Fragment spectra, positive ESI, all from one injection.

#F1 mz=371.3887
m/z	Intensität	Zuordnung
81.0701	0.04
83.0858	0.75	C6H11+
85.1014	0.28	C6H13+
95.0856	0.03
97.1013	1.00	C7H13+
99.1169	0.03
111.1169	0.55	C8H15+
125.1326	0.15	C9H17+
139.1479	0.03
-> C24H51O2+; most likely C24H50O2 as [M+H]+. No structure assigned. Likely class: Fatty Acyls. Estimated probability 0.93. Elutes at 8.9 min.
Ranked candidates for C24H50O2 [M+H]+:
- tetracosane-1,14-diol, CCCCCCCCCCC(O)CCCCCCCCCCCCCO: 0.12
- tetracosane-1,15-diol, CCCCCCCCCC(O)CCCCCCCCCCCCCCO: 0.09
- tetracosane-1,12-diol, CCCCCCCCCCCCC(O)CCCCCCCCCCCO: 0.08
- 1,24-Tetracosanediol, OCCCCCCCCCCCCCCCCCCCCCCCCO: 0.05
- CCCCCCCCCCCC(O)CCCCCCCCCCCCO (in silico): 0.04
- something else: 0.62

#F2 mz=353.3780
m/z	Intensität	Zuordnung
81.0701	0.04	C6H9+
83.0858	0.74	C6H11+
85.1014	0.33	C6H13+
95.0857	0.03
97.1013	1.00	C7H13+
99.1170	0.02
111.1169	0.52	C8H15+
125.1326	0.14	C9H17+
139.1481	0.02
312.3262	0.08
-> Composition C24H49O+; not identified further. Likely class: Fatty Acyls. Estimated probability 0.97. Elutes at 8.9 min.

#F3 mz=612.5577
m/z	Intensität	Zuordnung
81.0700	0.11	C6H9+
95.0856	0.11	C7H11+
135.1168	0.10	C10H15+
268.2635	0.08	C17H34NO+
308.2952	0.33	C20H38NO+
326.3056	0.14	C20H40NO2+
368.3159	0.08	C22H42NO3+
558.5225	0.10
576.5328	0.17
594.5468	1.00	C37H72NO4+ (H2O lost)
-> [M+H]+ of Cer 37:1;O4, C37H73NO5. Estimated probability 0.93. Elutes at 9.7 min.

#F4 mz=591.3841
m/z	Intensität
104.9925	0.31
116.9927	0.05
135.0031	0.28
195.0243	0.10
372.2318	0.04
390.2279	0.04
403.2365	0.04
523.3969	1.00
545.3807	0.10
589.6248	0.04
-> Unknown. Elutes at 9.4 min.

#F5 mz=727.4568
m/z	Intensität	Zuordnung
107.0857	0.14	C8H11+
119.0855	0.23	C9H11+
133.0649	1.00	C9H9O+
139.1119	0.10	C9H15O+
145.1017	0.12	C11H13+
147.1171	0.39	C11H15+
157.1017	0.15	C12H13+
173.1331	0.22	C13H17+
203.1436	0.90	C14H19O+
215.1432	0.13	C15H19O+
-> C46H63O7+; most likely C46H62O7 as [M+H]+. No structure assigned. Likely class: Prenol lipids. Estimated probability 0.96. Elutes at 7.7 min.

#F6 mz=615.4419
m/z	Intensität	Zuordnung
93.0700	0.42	C7H9+
105.0701	0.44	C8H9+
107.0857	0.41	C8H11+
119.0857	0.62	C9H11+
121.1013	1.00	C9H13+
131.0857	0.33	C10H11+
133.1013	0.42	C10H13+
135.1170	0.41	C10H15+
145.1014	0.49	C11H13+
157.1015	0.34	C12H13+
-> Composition C41H59O4+; not identified further. Likely class: Prenol lipids. Estimated probability 0.93. Elutes at 7.8 min.

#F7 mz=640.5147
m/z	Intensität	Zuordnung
137.0598	0.79	C8H9O2+
151.0757	0.07	C9H11O2+
161.0599	0.23	C10H9O2+
175.0758	0.09	C11H11O2+
233.0811	0.13	C13H13O4+
473.4361	1.00	C32H57O2+ (C5H13NO5 lost)
497.4351	0.16	C34H57O2+ (C3H13NO5 lost)
539.4470	0.20	C36H59O3+ (CH11NO4 lost)
551.4443	0.06	C37H59O3+ (H11NO4 lost)
569.4551	0.17	C37H61O4+ (H9NO3 lost)
-> C37H70NO7+; most likely C37H66O7 as [M+NH4]+. No structure assigned. Estimated probability 0.90. Elutes at 9.5 min.

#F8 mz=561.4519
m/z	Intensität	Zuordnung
95.0858	0.31	C7H11+
107.0856	0.19	C8H11+
109.1014	0.23	C8H13+
135.1170	0.23	C10H15+
149.1327	0.20	C11H17+
157.0861	0.29	C8H13O3+
163.1486	0.21	C12H19+
191.1797	1.00	C14H23+
333.2416	0.23	C21H33O3+
543.4420	0.40	C35H59O4+ (H2O lost)
-> C35H61O5+; most likely C35H60O5 as [M+H]+. No structure assigned. Estimated probability 0.97. Elutes at 7.1 min.

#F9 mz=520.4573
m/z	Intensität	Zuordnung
81.0702	0.05	C6H9+
83.0858	0.54	C6H11+
85.1013	0.26	C6H13+
97.1013	1.00	C7H13+
99.1170	0.04	C7H15+
111.1170	0.66	C8H15+
125.1326	0.27	C9H17+
139.1482	0.09	C10H19+
153.1642	0.04	C11H21+
353.3773	0.21	C24H49O+ (C5H13NO5 lost)
-> C29H62NO6+; most likely C29H58O6 as [M+NH4]+. No structure assigned. Estimated probability 0.94. Elutes at 8.9 min.

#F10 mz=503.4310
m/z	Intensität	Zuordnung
81.0702	0.06	C6H9+
83.0858	0.62	C6H11+
85.1014	0.30	C6H13+
97.1013	1.00	C7H13+
99.1171	0.03
111.1170	0.59	C8H15+
125.1327	0.26	C9H17+
139.1483	0.07	C10H19+
353.3776	0.04	C24H49O+ (C5H10O5 lost)
447.3479	0.03
-> Composition C29H59O6+; not identified further. Another ion of the same compound would help confirm this. Estimated probability 0.95. Elutes at 8.9 min.

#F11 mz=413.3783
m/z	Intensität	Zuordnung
81.0701	0.24	C6H9+
95.0855	0.20	C7H11+
105.0700	0.17	C8H9+
147.1165	0.17	C11H15+
159.1171	0.45	C12H15+
161.1326	0.23	C12H17+
173.1322	0.23	C13H17+
213.1640	0.19	C16H21+
395.3675	1.00	C29H47+ (H2O lost)
413.3785	0.63	precursor
-> Composition C29H49O+; not identified further. Likely class: Steroids and steroid derivatives. Estimated probability 1.00. Elutes at 7.9 min.

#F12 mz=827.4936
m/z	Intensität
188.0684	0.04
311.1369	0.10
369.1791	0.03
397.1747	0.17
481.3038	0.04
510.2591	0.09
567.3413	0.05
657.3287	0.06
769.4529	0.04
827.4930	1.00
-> No annotation. Elutes at 8.6 min.

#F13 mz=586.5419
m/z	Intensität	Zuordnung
83.0858	0.09	C6H11+
97.1012	0.09	C7H13+
252.2697	0.11	C17H34N+
264.2687	0.44	C18H34N+
265.2533	0.17	C18H33O+
282.2795	0.60	C18H36NO+
300.2897	0.29	C18H38NO2+
550.5179	0.30	C35H68NO3+ (2 H2O lost)
568.5302	1.00	C35H70NO4+ (H2O lost)
586.5455	0.18	precursor
-> [M+H]+ of Cer 35:0;O4, C35H71NO5. Estimated probability 0.92. Elutes at 10.2 min.

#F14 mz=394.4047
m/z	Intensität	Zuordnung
81.0702	0.05	C6H9+
83.0857	0.64	C6H11+
85.1014	0.28	C6H13+
95.0857	0.03
97.1013	1.00	C7H13+
99.1169	0.03
111.1169	0.57	C8H15+
125.1326	0.21	C9H17+
139.1482	0.04	C10H19+
-> Composition C26H52NO+; not identified further. Estimated probability 0.98. Elutes at 8.9 min.

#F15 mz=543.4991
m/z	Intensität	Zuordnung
81.0701	0.75	C6H9+
83.0858	0.31	C6H11+
95.0856	1.00	C7H11+
97.1014	0.40	C7H13+
109.1013	0.58	C8H13+
121.1011	0.30	C9H13+
123.1168	0.32	C9H15+
135.1168	0.30	C10H15+
137.1323	0.20	C10H17+
489.4684	0.41	C33H61O2+ (3 H2O lost)
-> C33H67O5+; most likely C33H66O5 as [M+H]+. No structure assigned. Estimated probability 0.98. Elutes at 7.3 min.
Ranked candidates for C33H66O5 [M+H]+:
- 2-[2,2,3,3-tetrakis(2-hydroxyethyl)cyclotricosyl]ethanol, OCCC1CCCCCCCCCCCCCCCCCCCCC(CCO)(CCO)C1(CCO)CCO: 0.10
- cyclotritriacontane-1,1,2,2,3-pentol, OC1CCCCCCCCCCCCCCCCCCCCCCCCCCCCCCC(O)(O)C1(O)O: 0.10
- [2,2,3,3-tetrakis(hydroxymethyl)cyclooctacosyl]methanol, OCC1CCCCCCCCCCCCCCCCCCCCCCCCCC(CO)(CO)C1(CO)CO: 0.07
- something else: 0.73

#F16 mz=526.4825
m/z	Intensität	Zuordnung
81.0701	0.11	C6H9+
95.0857	0.09	C7H11+
109.1013	0.06	C8H13+
121.1013	0.09	C9H13+
135.1172	0.06	C10H15+
250.2538	0.12	C17H32N+
252.2685	0.06	C17H34N+
258.2433	0.11	C15H32NO2+
268.2633	0.15	C17H34NO+
508.4721	1.00	C32H62NO3+ (H2O lost)
-> Composition C32H64NO4+; not identified further. Estimated probability 1.00. Elutes at 9.8 min.

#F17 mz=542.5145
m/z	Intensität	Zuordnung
81.0702	0.16	C6H9+
95.0858	0.14	C7H11+
240.2327	0.10	C15H30NO+
254.2855	0.09	C17H36N+
266.2843	0.36	C18H36N+
284.2952	0.77	C18H38NO+
302.3055	0.32	C18H40NO2+
506.4935	0.77	C33H64NO2+ (2 H2O lost)
524.5045	1.00	C33H66NO3+ (H2O lost)
542.5145	0.11	precursor
-> C33H68NO4+; most likely C33H67NO4 as [M+H]+. No structure assigned. Likely class: Sphingolipids. Estimated probability 0.98. Elutes at 9.8 min.

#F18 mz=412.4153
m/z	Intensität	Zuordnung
81.0701	0.24	C6H9+
83.0858	0.37	C6H11+
95.0856	0.28	C7H11+
97.1013	0.45	C7H13+
109.1013	0.20	C8H13+
111.1169	0.24	C8H15+
114.0917	0.14	C6H12NO+
359.3679	0.18	C26H47+ (2 H2O + NH3 lost)
377.3778	0.56	C26H49O+ (H2O + NH3 lost)
394.4046	1.00	C26H52NO+ (H2O lost)
-> C26H54NO2+; most likely C26H53NO2 as [M+H]+. No structure assigned. Likely class: Fatty Acyls. Estimated probability 0.93. Elutes at 8.9 min.

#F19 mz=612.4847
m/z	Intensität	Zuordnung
137.0598	1.00	C8H9O2+
161.0599	0.25	C10H9O2+
175.0754	0.08	C11H11O2+
203.0705	0.07	C12H11O3+
233.0809	0.18	C13H13O4+
445.4043	1.00	C30H53O2+ (C5H13NO5 lost)
469.4043	0.15	C32H53O2+ (C3H13NO5 lost)
511.4146	0.16	C34H55O3+ (CH11NO4 lost)
523.4169	0.06	C35H55O3+ (H11NO4 lost)
541.4260	0.12	C35H57O4+ (H9NO3 lost)
-> C35H66NO7+; most likely C35H62O7 as [M+NH4]+. No structure assigned. Estimated probability 0.95. Elutes at 8.5 min.

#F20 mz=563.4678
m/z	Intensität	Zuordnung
81.0702	0.16	C6H9+
95.0856	0.24	C7H11+
109.1014	0.19	C8H13+
121.1016	0.14	C9H13+
133.1015	0.14	C10H13+
135.1170	0.17	C10H15+
149.1327	0.17	C11H17+
163.1480	0.17	C12H19+
191.1796	1.00	C14H23+
527.4473	0.16	C35H59O3+ (2 H2O lost)
-> C35H63O5+; most likely C35H62O5 as [M+H]+. No structure assigned. Likely class: Prenol lipids. Estimated probability 0.97. Elutes at 7.7 min.
Ranked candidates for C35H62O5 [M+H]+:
- CC(CC(O)C(O)C(O)C(O)CO)C1CCC2(C)C1CCC1(C)C2CCC2C3(C)CCCC(C)(C)C3CCC21C: 0.09
- CC(C(O)CC(O)C(O)C(O)CO)C1CCC2(C)C1CCC1(C)C2CCC2C3(C)CCCC(C)(C)C3CCC21C: 0.05
- CC1(C)CCCC2(C)C1CCC1(C)C2CCC2C3(C)CCC(C(CO)CCC(O)C(O)C(O)CO)C3CCC21C (in silico): 0.04
- something else: 0.82

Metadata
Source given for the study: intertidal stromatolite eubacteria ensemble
Instrument: Q Exactive
Preparation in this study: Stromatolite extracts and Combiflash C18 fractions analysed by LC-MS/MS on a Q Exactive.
Setting: intertidal pool
Project: South African Stromatolites 03/18 Scoenmakerskop
Accession: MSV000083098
